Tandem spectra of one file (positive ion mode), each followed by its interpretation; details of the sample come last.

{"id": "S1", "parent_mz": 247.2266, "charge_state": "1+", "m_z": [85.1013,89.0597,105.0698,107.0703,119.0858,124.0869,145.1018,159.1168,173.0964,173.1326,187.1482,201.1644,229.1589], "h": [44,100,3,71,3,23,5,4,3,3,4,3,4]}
Likely formula C14H30O3 ([M+H]+, ion C14H31O3+). Retention time: 10.4 min.
Candidates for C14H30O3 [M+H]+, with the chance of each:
- 2-(2-decoxyethoxy)ethanol, CCCCCCCCCCOCCOCCO 0.37
- not listed 0.63
Assigned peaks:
- 107.0703 C4H11O3+ (loss of C10H20)
- 85.1013 C6H13+ (loss of C8H18O3)

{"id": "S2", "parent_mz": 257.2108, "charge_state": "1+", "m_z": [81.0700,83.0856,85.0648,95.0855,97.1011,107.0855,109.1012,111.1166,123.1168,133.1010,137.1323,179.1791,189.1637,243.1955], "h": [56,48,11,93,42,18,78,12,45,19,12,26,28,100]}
The ion is C15H29O3+. Retention time: 10.5 min.
Assigned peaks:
- 243.1955 C14H27O3+ (loss of CH2)
- 189.1637 C14H21+ (loss of CH8O3)
- 179.1791 C13H23+ (loss of C2H6O3)
- 137.1323 C10H17+ (loss of C5H12O3)
- 133.1010 C10H13+ (loss of C5H16O3)
- 123.1168 C9H15+ (loss of C6H14O3)
- 111.1166 C8H15+ (loss of C7H14O3)
- 109.1012 C8H13+ (loss of C7H16O3)
- 107.0855 C8H11+ (loss of C7H18O3)
- 97.1011 C7H13+ (loss of C8H16O3)
- 95.0855 C7H11+ (loss of C8H18O3)
- 85.0648 C5H9O+ (loss of C10H20O2)
- 83.0856 C6H11+ (loss of C9H18O3)
- 81.0700 C6H9+ (loss of C9H20O3)

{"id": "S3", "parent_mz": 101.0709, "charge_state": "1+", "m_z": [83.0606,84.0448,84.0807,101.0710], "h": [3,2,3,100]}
The ion is C4H9N2O+. Retention time: 10.8 min.
Assigned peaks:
- 101.0710 C4H9N2O+ precursor
- 84.0448 C4H6NO+ (loss of NH3)
- 83.0606 C4H7N2+ (loss of H2O)

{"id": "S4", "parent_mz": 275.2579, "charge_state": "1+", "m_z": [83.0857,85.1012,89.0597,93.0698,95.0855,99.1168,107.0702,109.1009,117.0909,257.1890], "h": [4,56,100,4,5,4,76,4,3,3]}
Likely formula C16H34O3 ([M+H]+, ion C16H35O3+). Likely class: Organooxygen compounds. Retention time: 11.0 min.
Candidates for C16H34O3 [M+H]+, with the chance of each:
- 2-(2-dodecoxyethoxy)ethanol, CCCCCCCCCCCCOCCOCCO 0.54
- not listed 0.46
Assigned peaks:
- 107.0702 C4H11O3+ (loss of C12H24)
- 95.0855 C7H11+ (loss of C9H24O3)
- 85.1012 C6H13+ (loss of C10H22O3)
- 83.0857 C6H11+ (loss of C10H24O3)

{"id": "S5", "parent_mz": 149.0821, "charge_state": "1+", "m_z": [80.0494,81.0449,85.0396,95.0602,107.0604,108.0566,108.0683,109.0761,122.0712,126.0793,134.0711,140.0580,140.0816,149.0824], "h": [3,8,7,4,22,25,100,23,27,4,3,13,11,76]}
The ion is C7H9N4+. Retention time: 11.1 min.
Assigned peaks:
- 149.0824 C7H9N4+ precursor
- 122.0712 C6H8N3+ (loss of HCN)
- 109.0761 C6H9N2+ (loss of CN2)
- 108.0683 C6H8N2+•
- 107.0604 C6H7N2+ (loss of CH2N2)
- 81.0449 C4H5N2+ (loss of C3H4N2)

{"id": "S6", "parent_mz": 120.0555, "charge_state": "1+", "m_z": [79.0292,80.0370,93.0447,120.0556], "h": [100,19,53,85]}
The ion is C6H6N3+. Retention time: 11.2 min.
Assigned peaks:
- 120.0556 C6H6N3+ precursor
- 93.0447 C5H5N2+ (loss of HCN)
- 80.0370 C4H4N2+•
- 79.0292 C4H3N2+ (loss of C2H3N)

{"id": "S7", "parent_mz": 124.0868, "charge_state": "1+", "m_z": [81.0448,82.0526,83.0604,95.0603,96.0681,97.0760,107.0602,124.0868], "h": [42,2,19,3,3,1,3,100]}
The ion is C6H10N3+. Retention time: 11.2 min.
Assigned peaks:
- 124.0868 C6H10N3+ precursor
- 107.0602 C6H7N2+ (loss of NH3)
- 95.0603 C5H7N2+ (loss of CH3N)
- 83.0604 C4H7N2+ (loss of C2H3N)
- 81.0448 C4H5N2+ (loss of C2H5N)

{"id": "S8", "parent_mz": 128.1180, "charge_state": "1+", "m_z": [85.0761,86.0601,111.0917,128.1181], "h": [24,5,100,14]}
Likely formula C6H13N3 ([M+H]+, ion C6H14N3+). Retention time: 11.2 min.
Assigned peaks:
- 128.1181 C6H14N3+ precursor
- 111.0917 C6H11N2+ (loss of NH3)
- 85.0761 C4H9N2+ (loss of C2H5N)

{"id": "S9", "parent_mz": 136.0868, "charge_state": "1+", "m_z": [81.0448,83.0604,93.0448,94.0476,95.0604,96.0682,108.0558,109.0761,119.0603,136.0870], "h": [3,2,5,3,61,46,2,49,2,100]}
The ion is C7H10N3+. Retention time: 11.3 min.
Assigned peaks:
- 136.0870 C7H10N3+ precursor
- 109.0761 C6H9N2+ (loss of HCN)
- 95.0604 C5H7N2+ (loss of C2H3N)
- 93.0448 C5H5N2+ (loss of C2H5N)
- 81.0448 C4H5N2+ (loss of C3H5N)

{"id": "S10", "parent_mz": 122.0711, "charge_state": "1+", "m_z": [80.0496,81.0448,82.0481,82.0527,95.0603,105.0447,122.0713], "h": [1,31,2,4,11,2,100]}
The ion is C6H8N3+. Retention time: 11.5 min.
Assigned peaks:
- 122.0713 C6H8N3+ precursor
- 105.0447 C6H5N2+ (loss of NH3)
- 95.0603 C5H7N2+ (loss of HCN)
- 81.0448 C4H5N2+ (loss of C2H3N)

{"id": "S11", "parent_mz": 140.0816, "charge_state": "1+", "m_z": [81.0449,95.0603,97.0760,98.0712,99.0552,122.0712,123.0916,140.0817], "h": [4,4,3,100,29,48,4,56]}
The ion is C6H10N3O+. Likely class: Organonitrogen compounds. Retention time: 11.5 min.
Assigned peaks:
- 140.0817 C6H10N3O+ precursor
- 122.0712 C6H8N3+ (loss of H2O)
- 99.0552 C4H7N2O+ (loss of C2H3N)
- 98.0712 C4H8N3+ (loss of C2H2O)
- 95.0603 C5H7N2+ (loss of CH3NO)
- 81.0449 C4H5N2+ (loss of C2H5NO)

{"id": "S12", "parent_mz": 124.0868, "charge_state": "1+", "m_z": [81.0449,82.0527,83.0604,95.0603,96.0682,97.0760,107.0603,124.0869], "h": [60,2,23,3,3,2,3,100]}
The ion is C6H10N3+. Retention time: 11.7 min.
Assigned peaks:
- 124.0869 C6H10N3+ precursor
- 107.0603 C6H7N2+ (loss of NH3)
- 95.0603 C5H7N2+ (loss of CH3N)
- 83.0604 C4H7N2+ (loss of C2H3N)
- 81.0449 C4H5N2+ (loss of C2H5N)

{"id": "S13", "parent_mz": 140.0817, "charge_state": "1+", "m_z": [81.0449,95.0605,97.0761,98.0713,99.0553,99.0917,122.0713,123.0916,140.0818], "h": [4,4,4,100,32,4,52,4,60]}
The ion is C6H10N3O+. Likely class: Organonitrogen compounds. Retention time: 11.9 min.
Assigned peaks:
- 140.0818 C6H10N3O+ precursor
- 122.0713 C6H8N3+ (loss of H2O)
- 99.0553 C4H7N2O+ (loss of C2H3N)
- 98.0713 C4H8N3+ (loss of C2H2O)
- 97.0761 C5H9N2+ (loss of HNCO)

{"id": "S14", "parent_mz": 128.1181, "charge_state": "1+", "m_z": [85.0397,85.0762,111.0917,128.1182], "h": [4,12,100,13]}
Likely formula C6H13N3 ([M+H]+, ion C6H14N3+). Retention time: 12.5 min.
Assigned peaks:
- 128.1182 C6H14N3+ precursor
- 111.0917 C6H11N2+ (loss of NH3)
- 85.0762 C4H9N2+ (loss of C2H5N)

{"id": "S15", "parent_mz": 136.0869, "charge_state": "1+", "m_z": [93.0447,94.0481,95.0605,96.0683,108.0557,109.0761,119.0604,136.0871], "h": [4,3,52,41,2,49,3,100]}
The ion is C7H10N3+. Retention time: 12.6 min.
Assigned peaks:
- 136.0871 C7H10N3+ precursor
- 119.0604 C7H7N2+ (loss of NH3)
- 109.0761 C6H9N2+ (loss of HCN)
- 95.0605 C5H7N2+ (loss of C2H3N)
- 93.0447 C5H5N2+ (loss of C2H5N)

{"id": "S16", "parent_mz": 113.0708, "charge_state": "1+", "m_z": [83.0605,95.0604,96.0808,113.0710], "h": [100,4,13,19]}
The ion is C5H9N2O+. Retention time: 12.7 min.
Assigned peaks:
- 113.0710 C5H9N2O+ precursor
- 83.0605 C4H7N2+ (loss of CH2O)

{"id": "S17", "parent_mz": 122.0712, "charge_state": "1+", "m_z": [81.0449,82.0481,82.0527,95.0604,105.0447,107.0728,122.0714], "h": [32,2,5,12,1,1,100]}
The ion is C6H8N3+. Retention time: 12.7 min.
Assigned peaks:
- 122.0714 C6H8N3+ precursor
- 105.0447 C6H5N2+ (loss of NH3)
- 95.0604 C5H7N2+ (loss of HCN)
- 81.0449 C4H5N2+ (loss of C2H3N)

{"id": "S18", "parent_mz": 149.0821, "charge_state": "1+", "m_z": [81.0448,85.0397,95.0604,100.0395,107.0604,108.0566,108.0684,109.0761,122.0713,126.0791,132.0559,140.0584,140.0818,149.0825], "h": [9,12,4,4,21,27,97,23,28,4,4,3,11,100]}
The ion is C7H9N4+. Retention time: 12.8 min.
Assigned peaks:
- 149.0825 C7H9N4+ precursor
- 122.0713 C6H8N3+ (loss of HCN)
- 109.0761 C6H9N2+ (loss of CN2)
- 108.0684 C6H8N2+•
- 107.0604 C6H7N2+ (loss of CH2N2)
- 95.0604 C5H7N2+ (loss of C2H2N2)
- 81.0448 C4H5N2+ (loss of C3H4N2)

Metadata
Instrument: Q Exactive
Preparation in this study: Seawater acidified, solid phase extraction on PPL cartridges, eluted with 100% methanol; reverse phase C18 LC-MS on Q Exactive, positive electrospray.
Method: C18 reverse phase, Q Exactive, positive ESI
Run type: pooled QC
Title: Lab ETNP 2017 and 2018
Tags: DOM, marine metabolomes
MassIVE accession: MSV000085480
